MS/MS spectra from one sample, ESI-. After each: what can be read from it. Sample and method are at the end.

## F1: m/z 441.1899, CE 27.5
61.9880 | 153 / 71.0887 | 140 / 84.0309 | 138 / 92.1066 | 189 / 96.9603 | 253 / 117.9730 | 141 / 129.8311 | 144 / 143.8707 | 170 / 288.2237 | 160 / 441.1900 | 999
No annotation.

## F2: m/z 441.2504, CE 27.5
59.0139 | 999 = C2H3O2- / 71.0140 | 51 = C3H3O2-
Likely formula C23H38O8 ([M-H]-, ion C23H37O8-).

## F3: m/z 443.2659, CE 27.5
59.0139 | 999 = C2H3O2- / 61.9884 | 38 / 291.1972 | 225 = C18H27O3- / 309.2085 | 262 = C18H29O4-
The ion is C23H39O8-.

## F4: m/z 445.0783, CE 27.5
63.0240 | 40 = C5H3- / 65.0033 | 62 = C4HO- / 83.0140 | 59 = C4H3O2- / 107.0139 | 141 / 125.0244 | 122 = C6H5O3- / 145.0296 | 45 = C9H5O2- / 151.0039 | 475 / 161.0244 | 146 = C9H5O3- / 163.0401 | 61 = C9H7O3- / 175.0400 | 57 = C10H7O3- / 178.9986 | 193 / 189.0199 | 46 / 191.0351 | 47 = C10H7O4- / 203.0356 | 41 = C11H7O4- / 269.0458 | 37 = C15H9O5- / 295.0254 | 153 / 297.0405 | 132 = C16H9O6- / 313.0357 | 99 = C16H9O7- / 323.0201 | 162 / 327.0143 | 109 / 341.0306 | 269 = C17H9O8- / 445.0784 | 999 = C21H17O11- precursor
Likely formula C21H18O11 ([M-H]-, ion C21H17O11-).

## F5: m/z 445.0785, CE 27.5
59.0139 | 249 = C2H3O2- / 61.9881 | 34 / 71.0140 | 74 = C3H3O2- / 101.0246 | 61 = C4H5O3- / 107.0141 | 82 / 109.0294 | 74 = C6H5O2- / 121.0297 | 92 = C7H5O2- / 125.0246 | 46 = C6H5O3- / 151.0038 | 291 / 163.0036 | 79 / 178.9984 | 121 / 211.0405 | 44 = C13H7O3- / 227.0356 | 66 = C13H7O4- / 243.0297 | 199 = C13H7O5- / 245.0445 | 40 / 255.0302 | 355 / 271.0252 | 906 / 300.0281 | 951 = C15H8O7-• / 301.0357 | 999 = C15H9O7- / 445.0785 | 384 = C21H17O11- precursor
Likely formula C21H18O11 ([M-H]-, ion C21H17O11-). Class: Flavonoids.

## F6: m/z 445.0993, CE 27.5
59.0138 | 258 = C2H3O2- / 71.0139 | 105 = C3H3O2- / 72.9931 | 151 = C2HO3- / 85.0295 | 999 = C4H5O2- / 87.0089 | 109 = C3H3O3- / 89.0246 | 150 = C3H5O3- / 96.9600 | 233 / 101.0242 | 35 / 108.0218 | 578 = C6H4O2-• / 109.0296 | 312 = C6H5O2- / 129.0194 | 787 = C5H5O4- / 133.0143 | 46 = C4H5O5- / 135.0452 | 562 = C8H7O2- / 149.0093 | 517 = C4H5O6- / 152.0118 | 451 = C7H4O4-• / 153.0196 | 414 = C7H5O4- / 163.0400 | 101 = C9H7O3- / 179.0349 | 518 = C9H7O4- / 195.0298 | 55 = C9H7O5- / 315.0727 | 829 = C13H15O9-
Likely formula C18H22O13 ([M-H]-, ion C18H21O13-).

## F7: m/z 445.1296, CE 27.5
59.0139 | 50 = C2H3O2- / 61.9883 | 25 / 93.0345 | 69 = C6H5O- / 109.0295 | 17 / 121.0296 | 362 = C7H5O2- / 133.0293 | 40 = C8H5O2- / 145.0292 | 17 / 177.0187 | 16 / 189.0183 | 23 / 237.0562 | 24 = C15H9O3- / 265.0513 | 55 = C16H9O4- / 281.0457 | 151 = C16H9O5- / 282.0536 | 143 = C16H10O5-• / 293.0457 | 529 = C17H9O5- / 294.0533 | 25 / 307.0604 | 23 = C18H11O5- / 321.0405 | 79 / 337.0717 | 18 / 445.1301 | 999 = C26H21O7- precursor
Likely formula C26H22O7 ([M-H]-, ion C26H21O7-).

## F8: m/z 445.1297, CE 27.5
59.0139 | 157 = C2H3O2- / 61.9883 | 51 / 92.1064 | 74 / 93.0345 | 54 = C6H5O- / 109.0295 | 22 / 121.0295 | 403 = C7H5O2- / 133.0297 | 48 = C8H5O2- / 145.0301 | 20 / 177.0196 | 20 / 189.0198 | 40 / 237.0564 | 37 = C15H9O3- / 265.0503 | 45 = C16H9O4- / 281.0457 | 203 = C16H9O5- / 282.0539 | 172 = C16H10O5-• / 293.0461 | 624 = C17H9O5- / 293.2128 | 52 / 294.0534 | 50 / 307.0615 | 21 / 311.2224 | 76 / 321.0411 | 79 / 337.0720 | 39 = C19H13O6- / 445.1303 | 999 = C26H21O7- precursor
Likely formula C26H22O7 ([M-H]-, ion C26H21O7-).

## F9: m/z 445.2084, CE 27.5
59.0138 | 999 = C2H3O2- / 71.0139 | 114 = C3H3O2- / 83.0506 | 32 / 89.0244 | 228 = C3H5O3- / 101.0241 | 57 = C4H5O3- / 113.0246 | 68 = C5H5O3- / 119.0351 | 72 = C4H7O4- / 179.0560 | 151 = C6H11O6-
Likely formula C21H34O10 ([M-H]-, ion C21H33O10-). Class: Prenol lipids.
Possible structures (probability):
- CC(C=CC1(O)C(C)(C)CC(OC2OC(CO)C(O)C(O)C2O)CC1(C)O)=CC(=O)O as [M-H]-: 5%
- CC(=O)C=CC=C1C(C)(C)CC(OC2OC(CO)C(O)C(O)C2O)CC1(C)O as [M+HCOO]-: 4%
- CC(=CCC(COC1OC(CO)C(O)C(O)C1O)C(C)C(=O)O)CC1CC(C)C(=O)O1 as [M-H]-: 3%
- not listed: 88%

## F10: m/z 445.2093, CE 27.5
59.0139 | 874 = C2H3O2- / 61.9885 | 257 / 71.0140 | 210 = C3H3O2- / 73.0295 | 958 = C3H5O2- / 74.9910 | 172 / 101.0248 | 93 = C4H5O3- / 107.0138 | 95 / 113.0251 | 105 = C5H5O3- / 125.0246 | 197 = C6H5O3- / 137.0247 | 153 = C7H5O3- / 151.0039 | 486 / 161.0246 | 101 = C9H5O3- / 178.9990 | 193 / 209.1190 | 304 = C12H17O3- / 221.1550 | 91 = C14H21O2- / 243.0296 | 103 = C13H7O5- / 255.0303 | 177 / 271.0248 | 346 / 283.1559 | 999 = C15H23O5- / 300.0279 | 217 / 301.0359 | 941 / 323.0203 | 95
The ion is C21H33O10-.

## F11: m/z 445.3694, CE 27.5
135.0814 | 51 = C9H11O- / 163.0765 | 999 = C10H11O2- / 445.3694 | 318 = C29H49O3- precursor
Likely formula C29H50O3 ([M-H]-, ion C29H49O3-). Class: Prenol lipids.
Possible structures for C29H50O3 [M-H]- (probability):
- Tocopherylquinone, CC1=C(C)C(=O)C(CCC(C)(O)CCCC(C)CCCC(C)CCCC(C)C)=C(C)C1=O: 30%
- 13-hydroxy-alpha-tocopherol, Cc1c(C)c2c(c(C)c1O)CCC(C)(CCCC(C)CCCC(C)CCCC(C)CO)O2: 5%
- Cc1c(C)c2c(c(C)c1O)CCC(C)(COCCC(C)CCCC(C)CCCC(C)C)O2: 3%
- not listed: 62%

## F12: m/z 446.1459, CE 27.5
55.0190 | 45 = C3H3O- / 59.0139 | 753 = C2H3O2- / 61.9885 | 147 / 71.0139 | 598 = C3H3O2- / 73.0297 | 158 = C3H5O2- / 83.0146 | 35 / 85.0298 | 283 = C4H5O2- / 87.0892 | 34 / 95.0141 | 55 = C5H3O2- / 99.0086 | 58 = C4H3O3- / 101.0246 | 376 = C4H5O3- / 113.0246 | 324 = C5H5O3- / 135.1071 | 38 / 159.0309 | 48 = C6H7O5- / 161.0458 | 999 = C6H9O5- / 188.0560 | 50 = C7H10NO5- / 216.1686 | 43 / 384.0386 | 43
The ion is C22H24NO9-.

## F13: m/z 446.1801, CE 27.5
83.0252 | 117 = C3H3N2O- / 92.0506 | 323 = C6H6N- / 102.0561 | 93 = C4H8NO2- / 109.0409 | 190 = C5H5N2O- / 125.0246 | 174 = C6H5O3- / 126.0674 | 471 = C5H8N3O- / 128.0354 | 308 = C5H6NO3- / 135.0567 | 85 = C7H7N2O- / 146.0463 | 78 = C5H8NO4- / 147.0566 | 150 = C8H7N2O- / 148.0408 | 299 = C8H6NO2- / 149.9959 | 107 / 168.0067 | 169 = C7H4O5-• / 177.1037 | 152 = C10H13N2O- / 189.1035 | 170 = C11H13N2O- / 233.0936 | 229 = C12H13N2O3- / 275.1154 | 529 = C13H15N4O3- / 317.1369 | 106 = C14H17N6O3- / 360.1684 | 280 = C17H22N5O4- loss of C2H2N2O2 / 404.1583 | 999 = C18H22N5O6- loss of CH2N2 / 429.1531 | 103 = C19H21N6O6- loss of NH3 / 446.1804 | 903 = C19H24N7O6- precursor
Likely formula C19H25N7O6 ([M-H]-, ion C19H24N7O6-). Class: Carboxylic acids and derivatives.
Possible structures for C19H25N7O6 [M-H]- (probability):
- NC1=NC2NCC(CNc3ccc(C(=O)NC(CCC(=O)O)C(=O)O)cc3)NC2C(=O)N1: 37%
- not listed: 63%

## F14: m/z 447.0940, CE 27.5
59.0139 | 211 / 227.0354 | 953 = C13H7O4- / 255.0302 | 999 / 256.0369 | 77 / 284.0331 | 704 = C15H8O6-• / 285.0408 | 200 = C15H9O6- / 447.0941 | 812 = C21H19O11- precursor
Neutral formula C21H20O11 ([M-H]-); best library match Kaempferol-3-O-glucoside, SMILES O=c1c(OC2OC(CO)C(O)C(O)C2O)c(-c2ccc(O)cc2)oc2cc(O)cc(O)c12. No standard was run, so an isomer is possible. Compound class: Phenylpropanoids and polyketides / Flavonoids.

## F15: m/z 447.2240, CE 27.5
59.0139 | 999 = C2H3O2- / 61.9884 | 42 / 71.0138 | 114 = C3H3O2- / 73.0295 | 46 = C3H5O2- / 85.0296 | 31 / 89.0245 | 139 = C3H5O3- / 96.9602 | 60 / 101.0246 | 68 = C4H5O3- / 113.0246 | 47 = C5H5O3- / 119.0351 | 44 = C4H7O4- / 125.0243 | 40 = C6H5O3- / 151.0769 | 45 = C9H11O2- / 179.0562 | 71 = C6H11O6-
The ion is C21H35O10-. Class: Prenol lipids.

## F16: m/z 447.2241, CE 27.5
59.0138 | 999 = C2H3O2- / 71.0138 | 194 = C3H3O2- / 85.0296 | 40 = C4H5O2- / 89.0244 | 294 = C3H5O3- / 101.0245 | 81 = C4H5O3- / 113.0246 | 74 = C5H5O3- / 119.0350 | 113 = C4H7O4- / 151.0035 | 47 / 161.0458 | 31 / 179.0563 | 116 = C6H11O6- / 181.0663 | 53 = C13H9O- / 225.0561 | 551 = C14H9O3- / 255.0305 | 88 / 271.0249 | 114 / 285.0406 | 33 / 300.0279 | 153 / 301.0352 | 105
The ion is C21H35O10-.

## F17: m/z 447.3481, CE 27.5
121.0662 | 81 = C8H9O- / 136.0532 | 41 / 149.0609 | 999 = C9H9O2- / 432.3269 | 37 / 447.3485 | 520 = C28H47O4- precursor
Likely formula C28H48O4 ([M-H]-, ion C28H47O4-). Class: Prenol lipids.

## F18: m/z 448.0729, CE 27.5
57.0346 | 142 = C3H5O- / 59.0139 | 294 = C2H3O2- / 61.9883 | 117 / 107.0142 | 74 / 109.0297 | 83 = C6H5O2- / 123.0087 | 61 / 123.0452 | 49 = C7H7O2- / 125.0245 | 999 = C6H5O3- / 137.0246 | 77 = C7H5O3- / 149.0251 | 56 = C8H5O3- / 151.0404 | 85 = C8H7O3- / 167.0352 | 157 = C8H7O4- / 169.0145 | 283 = C7H5O5- / 177.0194 | 293 = C9H5O4- / 228.0390 | 46 / 255.0293 | 49 / 256.0339 | 72 / 285.0397 | 76 = C15H9O6- / 289.0724 | 130 = C15H13O6- / 319.0463 | 66 = C15H11O8- / 372.0663 | 60 / 407.0772 | 82
The ion is best explained as C16H18NO14-.

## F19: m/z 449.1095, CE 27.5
65.0032 | 197 = C4HO- / 83.0138 | 107 = C4H3O2- / 107.0140 | 342 / 123.0451 | 107 = C7H7O2- / 124.0166 | 64 / 125.0244 | 353 = C6H5O3- / 133.0291 | 52 = C8H5O2- / 149.0245 | 50 = C8H5O3- / 150.0322 | 293 = C8H6O3-• / 151.0038 | 999 / 151.0402 | 268 = C8H7O3- / 152.0116 | 248 = C7H4O4-• / 153.0199 | 40 = C7H5O4- / 175.0396 | 55 = C10H7O3- / 177.0186 | 61 = C9H5O4- / 178.9988 | 220 / 199.0392 | 55 / 217.0516 | 52 = C12H9O4- / 285.0407 | 589 = C15H9O6- / 297.0990 | 41 = C14H17O7- / 303.0517 | 207 = C15H11O7- / 449.1102 | 127 = C21H21O11- precursor
[M-H]- of Astilbin (C21H22O11); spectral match. OC1C(C)OC(OC2C(=O)c3c(O)cc(O)cc3OC2c2ccc(O)c(O)c2)C(O)C1O No standard was run, so an isomer is possible. Compound class: Phenylpropanoids and polyketides / Flavonoids.

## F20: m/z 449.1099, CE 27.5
59.0140 | 107 = C2H3O2- / 65.0033 | 178 = C4HO- / 83.0141 | 106 = C4H3O2- / 107.0141 | 313 / 123.0454 | 116 = C7H7O2- / 124.0169 | 53 / 125.0245 | 302 = C6H5O3- / 149.0249 | 46 = C8H5O3- / 150.0327 | 241 = C8H6O3-• / 151.0039 | 999 / 151.0401 | 237 = C8H7O3- / 152.0117 | 264 = C7H4O4-• / 175.0396 | 67 = C10H7O3- / 177.0194 | 53 = C9H5O4- / 178.9988 | 160 / 199.0400 | 52 = C12H7O3- / 285.0410 | 486 = C15H9O6- / 297.0978 | 51 = C14H17O7- / 301.0323 | 52 / 302.0364 | 83 / 303.0508 | 171 = C15H11O7- / 449.1071 | 176 = C21H21O11- precursor
[M-H]-, C21H22O11, CC1OC(OC2C(=O)c3c(O)cc(O)cc3OC2c2ccc(O)c(O)c2)C(O)C(O)C1O, Astilbin [level 2] Isomers are not excluded. (Phenylpropanoids and polyketides / Flavonoids).

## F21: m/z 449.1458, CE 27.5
59.0139 | 71 = C2H3O2- / 143.0504 | 66 = C10H7O- / 185.0610 | 147 = C12H9O2- / 227.0718 | 999 = C14H11O3- / 389.1249 | 52 = C20H21O8- loss of C2H4O2
[M+CH3COO]- of C20H22O8: Piceid, OCC1OC(Oc2cc(O)cc(C=Cc3ccc(O)cc3)c2)C(O)C(O)C1O, or an isomer much like it. Class: Stilbenes.
Possible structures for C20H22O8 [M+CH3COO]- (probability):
- Piceid, OCC1OC(Oc2cc(O)cc(C=Cc3ccc(O)cc3)c2)C(O)C(O)C1O: 48%
- E-Resveratroloside, OCC1OC(Oc2ccc(C=Cc3cc(O)cc(O)c3)cc2)C(O)C(O)C1O: 8%
- not listed: 44%

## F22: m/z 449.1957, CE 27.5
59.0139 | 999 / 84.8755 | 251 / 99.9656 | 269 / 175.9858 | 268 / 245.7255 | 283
No confident match or formula.

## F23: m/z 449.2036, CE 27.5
59.0139 | 818 = C2H3O2- / 71.0139 | 35 / 207.1388 | 42 = C13H19O2- / 209.1182 | 82 = C12H17O3- / 225.1498 | 85 = C13H21O3- / 227.1292 | 430 = C12H19O4- / 269.1399 | 96 = C14H21O5- / 287.1504 | 999 = C14H23O6- / 449.2035 | 55 = C20H33O11- precursor
Likely formula C20H34O11 ([M-H]-, ion C20H33O11-).

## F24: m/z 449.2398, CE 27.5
59.0138 | 999 = C2H3O2- / 61.9883 | 350 / 71.0138 | 121 = C3H3O2- / 85.0297 | 41 = C4H5O2- / 89.0244 | 90 = C3H5O3- / 101.0243 | 61 = C4H5O3- / 113.0248 | 55 = C5H5O3- / 119.0347 | 45 = C4H7O4- / 159.0664 | 32 / 161.0457 | 42 = C6H9O5- / 179.0558 | 40 = C6H11O6- / 389.2192 | 89 = C19H33O8- loss of C2H4O2
The ion is C21H37O10-.

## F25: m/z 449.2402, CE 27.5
59.0139 | 999 = C2H3O2- / 61.9883 | 50 / 71.0138 | 84 = C3H3O2- / 85.0295 | 31 / 89.0245 | 35 / 101.0244 | 62 = C4H5O3- / 113.0244 | 43 = C5H5O3- / 123.0452 | 66 = C7H7O2- / 125.0242 | 33 / 155.1081 | 45 = C9H15O2- / 161.0457 | 56 = C6H9O5- / 227.1657 | 68 = C13H23O3- / 287.0913 | 33 / 389.2190 | 103 = C19H33O8- loss of C2H4O2
The ion is C21H37O10-.
Possible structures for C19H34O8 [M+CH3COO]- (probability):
- 7-Megastigmene-3,6,9-triol 9-glucoside, CC(C=CC1(O)C(C)CC(O)CC1(C)C)OC1OC(CO)C(O)C(O)C1O: 9%
- Rehmaionoside B, CC(O)C=CC1(O)C(C)(C)CCCC1(C)OC1OC(CO)C(O)C(O)C1O: 4%
- not listed: 87%

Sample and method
Study organism: Cercis glabra
Mass spectrometer: Q Exactive
Study: Reference metabolome of Cercis glabra, several tissues, redundant spectra removed
